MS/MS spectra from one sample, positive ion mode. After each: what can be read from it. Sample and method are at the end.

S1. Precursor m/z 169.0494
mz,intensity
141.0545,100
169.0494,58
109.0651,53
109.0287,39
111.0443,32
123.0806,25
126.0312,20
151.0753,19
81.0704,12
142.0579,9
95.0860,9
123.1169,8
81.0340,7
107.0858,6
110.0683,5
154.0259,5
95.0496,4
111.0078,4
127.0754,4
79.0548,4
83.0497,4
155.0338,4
The ion is C8H9O4+. RT 100 s.
Annotated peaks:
  169.0494 C8H9O4+ (precursor)
  141.0545 C7H9O3+ (loss of CO)
  126.0312 C6H6O3+•
  111.0443 C6H7O2+ (loss of C2H2O2)
  111.0078 C5H3O3+ (loss of C3H6O)
  109.0287 C6H5O2+ (loss of C2H4O2)
  95.0496 C6H7O+ (loss of C2H2O3)
  81.0704 C6H9+ (loss of C2O4)
  81.0340 C5H5O+ (loss of C3H4O3)

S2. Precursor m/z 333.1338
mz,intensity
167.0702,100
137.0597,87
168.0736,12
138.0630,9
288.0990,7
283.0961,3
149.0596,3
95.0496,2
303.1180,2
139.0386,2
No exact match. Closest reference: Epiafzelechin Trimethyl Ether, COc1ccc(C2Oc3cc(OC)cc(OC)c3CC2O)cc1 ([M+H]+ 317.1384), shifted by +15.9949 (+O). Formula C18H20O6, [M+H]+. The scaffold is a hypothesis. RT 101 s.
Annotated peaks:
  167.0702 C9H11O3+
  137.0597 C8H9O2+
  95.0496 C6H7O+

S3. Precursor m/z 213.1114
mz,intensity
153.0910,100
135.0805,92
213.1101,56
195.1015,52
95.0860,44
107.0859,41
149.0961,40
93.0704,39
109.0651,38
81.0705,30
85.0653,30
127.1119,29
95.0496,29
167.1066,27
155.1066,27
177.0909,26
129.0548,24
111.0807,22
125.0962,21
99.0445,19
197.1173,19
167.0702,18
No annotation. RT 101 s.

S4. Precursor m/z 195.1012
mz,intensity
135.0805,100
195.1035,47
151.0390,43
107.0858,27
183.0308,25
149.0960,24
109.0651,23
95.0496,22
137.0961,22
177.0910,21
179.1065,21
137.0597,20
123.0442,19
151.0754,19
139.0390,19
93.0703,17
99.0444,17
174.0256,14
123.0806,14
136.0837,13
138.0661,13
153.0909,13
The ion is C11H15O3+. RT 103 s.
Annotated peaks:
  195.1035 C11H15O3+ (precursor)
  177.0910 C11H13O2+ (loss of H2O)
  153.0909 C9H13O2+ (loss of C2H2O)
  151.0754 C9H11O2+ (loss of C2H4O)
  151.0390 C8H7O3+ (loss of C3H8)
  139.0390 C7H7O3+ (loss of C4H8)
  137.0961 C9H13O+ (loss of C2H2O2)
  137.0597 C8H9O2+ (loss of C3H6O)
  123.0442 C7H7O2+ (loss of C4H8O)
  109.0651 C7H9O+ (loss of C4H6O2)
  107.0858 C8H11+ (loss of C3H4O3)
  99.0444 C5H7O2+ (loss of C6H8O)
  95.0496 C6H7O+
  93.0703 C7H9+

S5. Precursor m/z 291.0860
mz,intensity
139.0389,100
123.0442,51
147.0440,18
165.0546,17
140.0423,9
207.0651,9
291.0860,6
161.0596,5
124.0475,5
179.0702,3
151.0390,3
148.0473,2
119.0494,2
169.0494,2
[M+H]+ of epicatechin (C15H14O6); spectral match. Oc1cc(O)c2c(c1)OC(c1ccc(O)c(O)c1)C(O)C2 Alternative with the same formula: 3`,4,4`,5,7-Pentahydroxyflavan (Oc1cc(O)c2c(c1)OC(c1ccc(O)c(O)c1)CC2O). Compound class: Flavonoids. RT 104 s.
Annotated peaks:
  291.0860 C15H15O6+ (precursor)
  207.0651 C11H11O4+ (loss of C4H4O2)
  179.0702 C10H11O3+
  169.0494 C8H9O4+
  165.0546 C9H9O3+
  161.0596 C10H9O2+
  151.0390 C8H7O3+
  147.0440 C9H7O2+
  139.0389 C7H7O3+
  123.0442 C7H7O2+
  119.0494 C8H7O+

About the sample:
Source given for the study: environmental samples
Instrument: Q-Exactive
Preparation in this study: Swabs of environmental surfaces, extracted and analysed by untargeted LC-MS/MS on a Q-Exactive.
Material: environmental swab
Setting: human habitat
Dataset: MS Human Habitat Group 2
